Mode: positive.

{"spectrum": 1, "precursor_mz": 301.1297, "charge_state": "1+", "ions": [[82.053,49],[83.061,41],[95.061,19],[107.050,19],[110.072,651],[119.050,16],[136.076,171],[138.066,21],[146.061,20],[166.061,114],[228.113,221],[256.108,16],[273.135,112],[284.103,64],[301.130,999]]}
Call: Ion C15H17N4O3+, likely [M+H]+ of C15H16N4O3; structure open. tR 0.5 min.
Structure candidates, most likely first: O=C1NC(Cc2cnc[nH]2)C(=O)NC1Cc1ccc(O)cc1 as [M+H]+ (in silico) (0.19); YH dipeptide, NC(Cc1ccc(O)cc1)C(=O)NC(Cc1cnc[nH]1)C(=O)O as [M+H-H2O]+ (0.05); other (0.76)
Annotated peaks: m/z 83.061 C4H7N2+; m/z 110.072 C5H8N3+; m/z 136.076 C8H10NO+; m/z 166.061 C7H8N3O2+; m/z 228.113 C13H14N3O+; m/z 273.135 C14H17N4O2+; m/z 284.103 C15H14N3O3+; m/z 301.130 precursor

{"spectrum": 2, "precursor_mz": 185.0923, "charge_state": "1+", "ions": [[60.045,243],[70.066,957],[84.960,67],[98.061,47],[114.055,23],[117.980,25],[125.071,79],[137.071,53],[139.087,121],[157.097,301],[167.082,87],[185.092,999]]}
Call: Composition C8H13N2O3+; not identified further. Possibly formed in the source. tR 0.5 min.
Annotated peaks: m/z 60.045 C2H6NO+; m/z 70.066 C4H8N+; m/z 98.061 C5H8NO+; m/z 125.071 C6H9N2O+; m/z 137.071 C7H9N2O+; m/z 139.087 C7H11N2O+; m/z 157.097 C7H13N2O2+; m/z 167.082 C8H11N2O2+; m/z 185.092 precursor

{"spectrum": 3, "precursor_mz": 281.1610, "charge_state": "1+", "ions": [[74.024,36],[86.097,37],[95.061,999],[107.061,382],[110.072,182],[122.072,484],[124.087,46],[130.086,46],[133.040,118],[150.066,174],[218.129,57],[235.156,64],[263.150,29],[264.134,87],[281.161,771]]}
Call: Ion C13H21N4O3+, likely [M+H]+ of C13H20N4O3; structure open. tR 0.5 min.
Annotated peaks: m/z 95.061 C5H7N2+; m/z 107.061 C6H7N2+; m/z 110.072 C5H8N3+; m/z 122.072 C6H8N3+; m/z 124.087 C6H10N3+; m/z 130.086 C6H12NO2+; m/z 133.040 C7H5N2O+; m/z 150.066 C7H8N3O+; m/z 218.129 C12H16N3O+; m/z 235.156 C12H19N4O+; m/z 264.134 C13H18N3O3+; m/z 281.161 precursor

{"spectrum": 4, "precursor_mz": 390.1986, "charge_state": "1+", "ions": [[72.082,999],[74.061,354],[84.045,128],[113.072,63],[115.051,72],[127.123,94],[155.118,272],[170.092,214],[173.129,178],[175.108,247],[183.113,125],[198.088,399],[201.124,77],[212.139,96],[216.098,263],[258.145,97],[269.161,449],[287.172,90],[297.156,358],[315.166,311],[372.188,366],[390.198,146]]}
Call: Ion C15H28N5O7+, likely [M+H]+ of C15H27N5O7; structure open. tR 0.6 min.
Structure candidates for C15H27N5O7 [M+H]+, most likely first: CC(C)C(NC(=O)C(NC(=O)CNC(=O)CN)C(C)O)C(=O)NCC(=O)O (in silico) (0.17); other (0.83)
Annotated peaks: m/z 72.082 C4H10N+; m/z 74.061 C3H8NO+; m/z 84.045 C4H6NO+; m/z 113.072 C5H9N2O+; m/z 115.051 C4H7N2O2+; m/z 127.123 C7H15N2+; m/z 155.118 C8H15N2O+; m/z 170.092 C7H12N3O2+; m/z 173.129 C8H17N2O2+; m/z 175.108 C7H15N2O3+; m/z 183.113 C9H15N2O2+; m/z 198.088 C8H12N3O3+; m/z 201.124 C9H17N2O3+; m/z 212.139 C10H18N3O2+; m/z 216.098 C8H14N3O4+; m/z 258.145 C11H20N3O4+; m/z 287.172 C12H23N4O4+; m/z 297.156 C13H21N4O4+; m/z 315.166 C13H23N4O5+; m/z 372.188 C15H26N5O6+; m/z 390.198 precursor

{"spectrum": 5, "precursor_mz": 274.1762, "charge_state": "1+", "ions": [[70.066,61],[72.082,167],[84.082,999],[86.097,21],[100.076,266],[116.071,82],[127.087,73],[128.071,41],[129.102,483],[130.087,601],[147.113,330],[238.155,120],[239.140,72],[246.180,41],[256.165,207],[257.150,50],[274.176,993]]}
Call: Ion C12H24N3O4+, likely [M+H]+ of C12H23N3O4; structure open. tR 0.6 min.
Annotated peaks: m/z 70.066 C4H8N+; m/z 72.082 C4H10N+; m/z 84.082 C5H10N+; m/z 100.076 C5H10NO+; m/z 116.071 C5H10NO2+; m/z 127.087 C6H11N2O+; m/z 128.071 C6H10NO2+; m/z 129.102 C6H13N2O+; m/z 130.087 C6H12NO2+; m/z 147.113 C6H15N2O2+; m/z 238.155 C12H20N3O2+; m/z 239.140 C12H19N2O3+; m/z 256.165 C12H22N3O3+; m/z 257.150 C12H21N2O4+; m/z 274.176 precursor

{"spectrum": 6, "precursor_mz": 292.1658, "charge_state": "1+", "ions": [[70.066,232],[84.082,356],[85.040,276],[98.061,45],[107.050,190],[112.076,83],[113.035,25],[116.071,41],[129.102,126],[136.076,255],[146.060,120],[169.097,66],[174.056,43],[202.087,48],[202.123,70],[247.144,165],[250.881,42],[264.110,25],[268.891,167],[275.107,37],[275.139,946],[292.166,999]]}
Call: Ion C15H22N3O3+, likely [M+H]+ of C15H21N3O3; structure open. tR 0.6 min.
Annotated peaks: m/z 70.066 C4H8N+; m/z 84.082 C5H10N+; m/z 85.040 C3H5N2O+; m/z 98.061 C5H8NO+; m/z 107.050 C7H7O+; m/z 112.076 C6H10NO+; m/z 116.071 C5H10NO2+; m/z 129.102 C6H13N2O+; m/z 136.076 C8H10NO+; m/z 146.060 C9H8NO+; m/z 169.097 C8H13N2O2+; m/z 174.056 C10H8NO2+; m/z 202.087 C12H12NO2+; m/z 202.123 C13H16NO+; m/z 247.144 C14H19N2O2+; m/z 275.139 C15H19N2O3+; m/z 292.166 precursor

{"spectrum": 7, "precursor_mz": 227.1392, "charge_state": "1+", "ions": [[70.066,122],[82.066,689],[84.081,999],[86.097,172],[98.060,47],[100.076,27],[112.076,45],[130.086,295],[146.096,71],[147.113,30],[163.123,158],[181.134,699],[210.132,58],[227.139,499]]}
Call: Ion C11H19N2O3+, likely [M+H]+ of C11H18N2O3; structure open. Class: Carboxylic acids and derivatives. tR 0.6 min.
Structure candidates for C11H18N2O3 [M+H]+, most likely first: 2-amino-6-(pent-4-ynoylamino)hexanoic acid, C#CCCC(=O)NCCCCC(N)C(=O)O (0.16); 6-amino-2-(furan-2-ylmethylamino)hexanoic acid, NCCCCC(NCc1ccco1)C(=O)O (0.14); 2-amino-6-(furan-2-ylmethylamino)hexanoic acid, NC(CCCCNCc1ccco1)C(=O)O (0.08); N6-(1-Methylcycloprop-2-enecarboxamido)lysine (CpK), CC1(C(=O)NCCCCC(N)C(=O)O)C=C1 (0.06); other (0.56)
Annotated peaks: m/z 70.066 C4H8N+; m/z 82.066 C5H8N+; m/z 84.081 C5H10N+; m/z 86.097 C5H12N+; m/z 98.060 C5H8NO+; m/z 112.076 C6H10NO+; m/z 130.086 C6H12NO2+; m/z 146.096 C10H12N+; m/z 163.123 C10H15N2+; m/z 181.134 C10H17N2O+; m/z 227.139 precursor

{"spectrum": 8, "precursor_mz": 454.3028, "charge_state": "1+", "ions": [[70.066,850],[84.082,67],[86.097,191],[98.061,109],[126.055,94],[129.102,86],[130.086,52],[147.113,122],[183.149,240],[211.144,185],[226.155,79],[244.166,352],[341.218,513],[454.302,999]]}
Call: Ion C22H40N5O5+, likely [M+H]+ of C22H39N5O5; structure open. Class: Polypeptides. tR 0.6 min.
Structure candidates for C22H39N5O5 [M+H]+, most likely first: CCC(C)C(N)C(=O)N1CCCC1C(=O)N1CCCC1C(=O)NC(CCCCN)C(=O)O (in silico) (0.20); other (0.80)
Annotated peaks: m/z 70.066 C4H8N+; m/z 84.082 C5H10N+; m/z 86.097 C5H12N+; m/z 98.061 C5H8NO+; m/z 126.055 C6H8NO2+; m/z 129.102 C6H13N2O+; m/z 130.086 C6H12NO2+; m/z 147.113 C6H15N2O2+; m/z 183.149 C10H19N2O+; m/z 211.144 C11H19N2O2+; m/z 226.155 C11H20N3O2+; m/z 244.166 C11H22N3O3+; m/z 341.218 C16H29N4O4+; m/z 454.302 precursor

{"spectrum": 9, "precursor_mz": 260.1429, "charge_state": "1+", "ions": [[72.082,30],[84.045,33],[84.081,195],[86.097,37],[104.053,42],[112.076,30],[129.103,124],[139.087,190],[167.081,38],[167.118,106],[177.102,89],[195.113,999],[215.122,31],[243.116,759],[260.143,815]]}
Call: Ion C11H22N3O2S+, likely [M+H]+ of C11H21N3O2S; structure open. tR 0.6 min.
Annotated peaks: m/z 84.081 C5H10N+; m/z 104.053 C4H10NS+; m/z 129.103 C6H13N2O+; m/z 139.087 C7H11N2O+; m/z 167.118 C9H15N2O+; m/z 177.102 C10H13N2O+; m/z 195.113 C10H15N2O2+; m/z 243.116 C11H19N2O2S+; m/z 260.143 precursor

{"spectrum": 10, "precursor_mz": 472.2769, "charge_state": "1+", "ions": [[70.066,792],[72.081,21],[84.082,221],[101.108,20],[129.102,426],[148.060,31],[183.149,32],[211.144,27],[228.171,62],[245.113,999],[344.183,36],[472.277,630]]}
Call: Ion C21H38N5O7+, likely [M+H]+ of C21H37N5O7; structure open. tR 0.6 min.
Structure candidates for C21H37N5O7 [M+H]+, most likely first: CC(C)C(NC(=O)C(N)CCCCN)C(=O)N1CCCC1C(=O)NC(CCC(=O)O)C(=O)O (in silico) (0.20); other (0.80)
Annotated peaks: m/z 70.066 C4H8N+; m/z 84.082 C5H10N+; m/z 129.102 C6H13N2O+; m/z 228.171 C11H22N3O2+; m/z 245.113 C10H17N2O5+; m/z 472.277 precursor

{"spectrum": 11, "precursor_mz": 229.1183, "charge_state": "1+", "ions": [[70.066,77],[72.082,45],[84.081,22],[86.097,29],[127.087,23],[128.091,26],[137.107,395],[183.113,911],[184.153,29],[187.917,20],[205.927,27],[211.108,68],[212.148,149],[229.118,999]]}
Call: Ion C10H17N2O4+, likely [M+H]+ of C10H16N2O4; structure open. tR 0.6 min.
Annotated peaks: m/z 70.066 C4H8N+; m/z 72.082 C4H10N+; m/z 137.107 C8H13N2+; m/z 183.113 C9H15N2O2+; m/z 211.108 C10H15N2O3+; m/z 229.118 precursor

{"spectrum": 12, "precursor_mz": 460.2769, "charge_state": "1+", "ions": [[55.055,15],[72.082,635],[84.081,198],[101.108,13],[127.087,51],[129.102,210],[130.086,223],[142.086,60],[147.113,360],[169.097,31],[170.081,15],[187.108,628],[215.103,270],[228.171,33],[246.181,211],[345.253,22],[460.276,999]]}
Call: Ion C20H38N5O7+, likely [M+H]+ of C20H37N5O7; structure open. tR 0.6 min.
Structure candidates for C20H37N5O7 [M+H]+, most likely first: CC(C)C(NC(=O)C(N)CC(=O)O)C(=O)NC(C(=O)NC(CCCCN)C(=O)O)C(C)C (in silico) (0.14); other (0.86)
Annotated peaks: m/z 72.082 C4H10N+; m/z 84.081 C5H10N+; m/z 127.087 C6H11N2O+; m/z 129.102 C6H13N2O+; m/z 130.086 C6H12NO2+; m/z 142.086 C7H12NO2+; m/z 147.113 C6H15N2O2+; m/z 169.097 C8H13N2O2+; m/z 187.108 C8H15N2O3+; m/z 215.103 C9H15N2O4+; m/z 228.171 C11H22N3O2+; m/z 246.181 C11H24N3O3+; m/z 460.276 precursor

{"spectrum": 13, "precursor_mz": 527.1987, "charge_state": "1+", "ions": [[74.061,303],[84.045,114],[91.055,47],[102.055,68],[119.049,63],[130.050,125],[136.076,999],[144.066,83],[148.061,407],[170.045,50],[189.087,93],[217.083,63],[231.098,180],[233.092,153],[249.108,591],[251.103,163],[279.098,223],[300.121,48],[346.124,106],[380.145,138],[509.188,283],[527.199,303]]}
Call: Ion C22H31N4O11+, likely [M+H]+ of C22H30N4O11; structure open. Class: Polypeptides. tR 0.6 min.
Structure candidates for C22H30N4O11 [M+H]+, most likely first: CC(O)C(NC(=O)C(CC(=O)O)NC(=O)C(N)Cc1ccc(O)cc1)C(=O)NC(CCC(=O)O)C(=O)O (in silico) (0.22); other (0.78)
Annotated peaks: m/z 74.061 C3H8NO+; m/z 84.045 C4H6NO+; m/z 91.055 C7H7+; m/z 102.055 C4H8NO2+; m/z 119.049 C8H7O+; m/z 130.050 C5H8NO3+; m/z 136.076 C8H10NO+; m/z 144.066 C6H10NO3+; m/z 148.061 C5H10NO4+; m/z 170.045 C7H8NO4+; m/z 189.087 C7H13N2O4+; m/z 217.083 C8H13N2O5+; m/z 231.098 C9H15N2O5+; m/z 233.092 C12H13N2O3+; m/z 249.108 C9H17N2O6+; m/z 251.103 C12H15N2O4+; m/z 279.098 C13H15N2O5+; m/z 346.124 C13H20N3O8+; m/z 380.145 C17H22N3O7+; m/z 509.188 C22H29N4O10+; m/z 527.199 precursor

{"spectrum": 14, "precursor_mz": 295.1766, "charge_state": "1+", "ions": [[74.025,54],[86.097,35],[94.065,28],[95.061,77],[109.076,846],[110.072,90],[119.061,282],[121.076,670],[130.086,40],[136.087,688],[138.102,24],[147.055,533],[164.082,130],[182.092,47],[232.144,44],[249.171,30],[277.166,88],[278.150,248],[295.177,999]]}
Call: Ion C14H23N4O3+, likely [M+H]+ of C14H22N4O3; structure open. tR 0.7 min.
Annotated peaks: m/z 74.025 C2H4NO2+; m/z 86.097 C5H12N+; m/z 95.061 C5H7N2+; m/z 109.076 C6H9N2+; m/z 110.072 C5H8N3+; m/z 119.061 C7H7N2+; m/z 121.076 C7H9N2+; m/z 130.086 C6H12NO2+; m/z 136.087 C7H10N3+; m/z 147.055 C8H7N2O+; m/z 164.082 C8H10N3O+; m/z 182.092 C8H12N3O2+; m/z 232.144 C13H18N3O+; m/z 277.166 C14H21N4O2+; m/z 278.150 C14H20N3O3+; m/z 295.177 precursor

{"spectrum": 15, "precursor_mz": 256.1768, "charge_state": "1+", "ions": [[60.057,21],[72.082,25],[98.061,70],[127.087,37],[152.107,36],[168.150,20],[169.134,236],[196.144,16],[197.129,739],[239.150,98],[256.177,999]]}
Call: Ion C11H22N5O2+, likely [M+H]+ of C11H21N5O2; structure open. Class: Carboxylic acids and derivatives. tR 0.7 min.
Structure candidates for C11H21N5O2 [M+H]+, most likely first: CC(C)C1NC(=O)C(CCCNC(=N)N)NC1=O (in silico) (0.18); other (0.82)
Annotated peaks: m/z 98.061 C5H8NO+; m/z 127.087 C6H11N2O+; m/z 152.107 C9H14NO+; m/z 169.134 C9H17N2O+; m/z 197.129 C10H17N2O2+; m/z 239.150 C11H19N4O2+; m/z 256.177 precursor

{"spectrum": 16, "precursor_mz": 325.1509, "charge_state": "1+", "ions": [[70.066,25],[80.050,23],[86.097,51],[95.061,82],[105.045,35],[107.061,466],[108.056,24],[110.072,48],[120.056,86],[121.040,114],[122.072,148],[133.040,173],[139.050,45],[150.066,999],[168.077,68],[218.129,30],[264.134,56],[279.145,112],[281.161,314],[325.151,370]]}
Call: Ion C14H21N4O5+, likely [M+H]+ of C14H20N4O5; structure open. Class: Carboxylic acids and derivatives. tR 0.7 min.
Structure candidates for C14H20N4O5 [M+H]+, most likely first: CCC(C)C(NC(=O)C1Cc2nc[nH]c2C(C(=O)O)N1)C(=O)O (in silico) (0.12); other (0.88)
Annotated peaks: m/z 86.097 C5H12N+; m/z 95.061 C5H7N2+; m/z 107.061 C6H7N2+; m/z 110.072 C5H8N3+; m/z 120.056 C6H6N3+; m/z 121.040 C6H5N2O+; m/z 122.072 C6H8N3+; m/z 133.040 C7H5N2O+; m/z 139.050 C6H7N2O2+; m/z 150.066 C7H8N3O+; m/z 168.077 C7H10N3O2+; m/z 264.134 C13H18N3O3+; m/z 279.145 C13H19N4O3+; m/z 281.161 C13H21N4O3+; m/z 325.151 precursor

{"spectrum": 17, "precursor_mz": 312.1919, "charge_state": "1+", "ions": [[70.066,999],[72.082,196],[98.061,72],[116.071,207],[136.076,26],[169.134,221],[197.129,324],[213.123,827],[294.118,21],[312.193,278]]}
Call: [M+H]+, C15H25N3O4, CC(C)C(N)C(=O)N1CCCC1C(=O)N1CCCC1C(=O)O, Val-pro-pro [level 2]. tR 0.7 min.
Annotated peaks: m/z 70.066 C4H8N+ pyrrolinium (proline/pyrrolidine immonium); m/z 72.082 C4H10N+ valine immonium; m/z 116.071 C5H10NO2+; m/z 169.134 C9H17N2O+; m/z 197.129 C10H17N2O2+; m/z 213.123 C10H17N2O3+; m/z 312.193 precursor

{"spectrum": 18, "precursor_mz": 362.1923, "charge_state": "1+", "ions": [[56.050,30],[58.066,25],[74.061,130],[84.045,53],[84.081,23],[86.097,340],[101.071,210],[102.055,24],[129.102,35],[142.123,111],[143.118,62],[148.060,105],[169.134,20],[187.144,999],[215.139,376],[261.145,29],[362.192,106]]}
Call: Ion C15H28N3O7+, likely [M+H]+ of C15H27N3O7; structure open. tR 0.7 min.
Annotated peaks: m/z 74.061 C3H8NO+; m/z 84.045 C4H6NO+; m/z 86.097 C5H12N+; m/z 101.071 C4H9N2O+; m/z 142.123 C8H16NO+; m/z 143.118 C7H15N2O+; m/z 148.060 C5H10NO4+; m/z 187.144 C9H19N2O2+; m/z 215.139 C10H19N2O3+; m/z 362.192 precursor

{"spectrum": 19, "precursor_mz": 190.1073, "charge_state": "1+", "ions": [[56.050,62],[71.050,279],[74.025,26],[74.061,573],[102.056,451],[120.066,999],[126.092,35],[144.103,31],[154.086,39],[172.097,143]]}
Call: Composition C8H16NO4+; not identified further. tR 0.7 min.
Annotated peaks: m/z 56.050 C3H6N+; m/z 71.050 C4H7O+; m/z 74.061 C3H8NO+; m/z 102.056 C4H8NO2+; m/z 120.066 C4H10NO3+; m/z 172.097 C8H14NO3+

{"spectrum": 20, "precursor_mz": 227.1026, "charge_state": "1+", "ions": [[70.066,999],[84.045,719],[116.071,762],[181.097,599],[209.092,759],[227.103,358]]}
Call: Neutral formula C10H14N2O4 ([M+H]+); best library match PyroGlu-Pro, SMILES O=C1CCC(C(=O)N2CCCC2C(=O)O)N1. tR 0.8 min.
Annotated peaks: m/z 70.066 C4H8N+ pyrrolinium (proline/pyrrolidine immonium); m/z 84.045 C4H6NO+; m/z 116.071 C5H10NO2+; m/z 181.097 C9H13N2O2+; m/z 209.092 C10H13N2O3+; m/z 227.103 precursor

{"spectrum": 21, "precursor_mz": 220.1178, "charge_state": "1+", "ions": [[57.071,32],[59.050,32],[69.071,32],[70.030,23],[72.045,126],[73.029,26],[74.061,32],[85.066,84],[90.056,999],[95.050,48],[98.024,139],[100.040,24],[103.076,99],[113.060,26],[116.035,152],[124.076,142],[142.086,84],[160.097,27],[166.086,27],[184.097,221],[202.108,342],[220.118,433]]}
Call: Putatively pantothenic acid (C9H17NO5, [M+H]+): CC(C)(CO)C(O)C(=O)NCCC(=O)O. tR 0.8 min.
Annotated peaks: m/z 57.071 C4H9+; m/z 59.050 C3H7O+; m/z 69.071 C5H9+; m/z 70.030 C3H4NO+; m/z 72.045 C3H6NO+; m/z 73.029 C3H5O2+; m/z 85.066 C5H9O+; m/z 90.056 C3H8NO2+; m/z 95.050 C6H7O+; m/z 98.024 C4H4NO2+; m/z 100.040 C4H6NO2+; m/z 103.076 C5H11O2+; m/z 113.060 C6H9O2+; m/z 116.035 C4H6NO3+; m/z 124.076 C7H10NO+; m/z 142.086 C7H12NO2+; m/z 160.097 C7H14NO3+; m/z 166.086 C9H12NO2+; m/z 184.097 C9H14NO3+; m/z 202.108 C9H16NO4+; m/z 220.118 precursor

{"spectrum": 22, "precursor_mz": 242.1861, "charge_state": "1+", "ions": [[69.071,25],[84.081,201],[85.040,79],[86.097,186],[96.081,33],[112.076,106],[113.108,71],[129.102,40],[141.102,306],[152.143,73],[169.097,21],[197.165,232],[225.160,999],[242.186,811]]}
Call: Ion C12H24N3O2+, likely [M+H]+ of C12H23N3O2; structure open. tR 0.8 min.
Structure candidates for C12H23N3O2 [M+H]+, most likely first: 3-(4-aminobutyl)-6-(2-methylpropyl)piperazine-2,5-dione, CC(C)CC1NC(=O)C(CCCCN)NC1=O (0.40); 3-(4-aminobutyl)-6-[(2S)-butan-2-yl]piperazine-2,5-dione, CCC(C)C1NC(=O)C(CCCCN)NC1=O (in silico) (0.10); other (0.50)
Annotated peaks: m/z 84.081 C5H10N+; m/z 85.040 C3H5N2O+; m/z 86.097 C5H12N+; m/z 112.076 C6H10NO+; m/z 113.108 C6H13N2+; m/z 129.102 C6H13N2O+; m/z 141.102 C7H13N2O+; m/z 152.143 C10H18N+; m/z 197.165 C11H21N2O+; m/z 225.160 C12H21N2O2+; m/z 242.186 precursor

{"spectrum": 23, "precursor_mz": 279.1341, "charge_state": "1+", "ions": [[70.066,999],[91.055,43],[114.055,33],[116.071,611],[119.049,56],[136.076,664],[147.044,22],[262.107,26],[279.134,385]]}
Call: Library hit: tyrosyl-proline; C14H18N2O4; [M+H]+; NC(Cc1ccc(O)cc1)C(=O)N1CCCC1C(=O)O. Regioisomers cannot be ruled out by MS2. tR 0.8 min.
Annotated peaks: m/z 70.066 C4H8N+ pyrrolinium (proline/pyrrolidine immonium); m/z 91.055 C7H7+ benzyl/tropylium; m/z 114.055 C5H8NO2+; m/z 116.071 C5H10NO2+; m/z 119.049 C8H7O+; m/z 136.076 C8H10NO+ tyrosine immonium; m/z 147.044 C9H7O2+; m/z 262.107 C14H16NO4+; m/z 279.134 precursor

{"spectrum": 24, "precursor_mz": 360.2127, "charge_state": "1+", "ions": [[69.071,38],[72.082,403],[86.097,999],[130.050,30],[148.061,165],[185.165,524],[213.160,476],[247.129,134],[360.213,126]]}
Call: Ion C16H30N3O6+, likely [M+H]+ of C16H29N3O6; structure open. tR 0.8 min.
Structure candidates for C16H29N3O6 [M+H]+, most likely first: Ile-Val-Glu, CCC(C)C(N)C(=O)NC(C(=O)NC(CCC(=O)O)C(=O)O)C(C)C (0.48); Leu-Val-Glu, CC(C)CC(N)C(=O)NC(C(=O)NC(CCC(=O)O)C(=O)O)C(C)C (0.06); Val-Ile-Glu, CCC(C)C(NC(=O)C(N)C(C)C)C(=O)NC(CCC(=O)O)C(=O)O (0.04); other (0.42)
Annotated peaks: m/z 72.082 C4H10N+; m/z 86.097 C5H12N+; m/z 148.061 C5H10NO4+; m/z 185.165 C10H21N2O+; m/z 213.160 C11H21N2O2+; m/z 247.129 C10H19N2O5+; m/z 360.213 precursor

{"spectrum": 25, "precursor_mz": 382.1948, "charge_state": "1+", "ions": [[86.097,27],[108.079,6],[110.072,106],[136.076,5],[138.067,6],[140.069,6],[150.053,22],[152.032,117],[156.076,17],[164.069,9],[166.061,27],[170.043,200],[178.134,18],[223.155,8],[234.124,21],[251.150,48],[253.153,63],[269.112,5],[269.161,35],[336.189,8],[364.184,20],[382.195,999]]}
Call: Ion C16H29N3NaO6+, likely [M+Na]+ of C16H29N3O6; structure open. tR 0.8 min.
Annotated peaks: m/z 86.097 C5H12N+; m/z 110.072 C5H8N3+; m/z 150.053 C6H9NNaO2+; m/z 152.032 C5H7NNaO3+; m/z 156.076 C6H10N3O2+; m/z 164.069 C7H11NNaO2+; m/z 166.061 C7H8N3O2+; m/z 170.043 C5H9NNaO4+; m/z 178.134 C10H16N3+; m/z 223.155 C10H23O5+; m/z 253.153 C11H22N2NaO3+; m/z 364.184 C16H27N3NaO5+; m/z 382.195 precursor

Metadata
Organism: Pseudomonas aeruginosa
MS platform: Q Exactive Focus
Study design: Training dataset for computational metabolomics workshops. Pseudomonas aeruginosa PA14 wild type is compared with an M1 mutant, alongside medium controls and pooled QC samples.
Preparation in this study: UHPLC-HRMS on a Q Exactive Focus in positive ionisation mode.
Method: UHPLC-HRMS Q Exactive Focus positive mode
Genotype: M1 mutant
Strain: PA14
Data set: PA M1 PA14 dataset workshop material
Keywords: workshop, pseudomonas aeruginosa
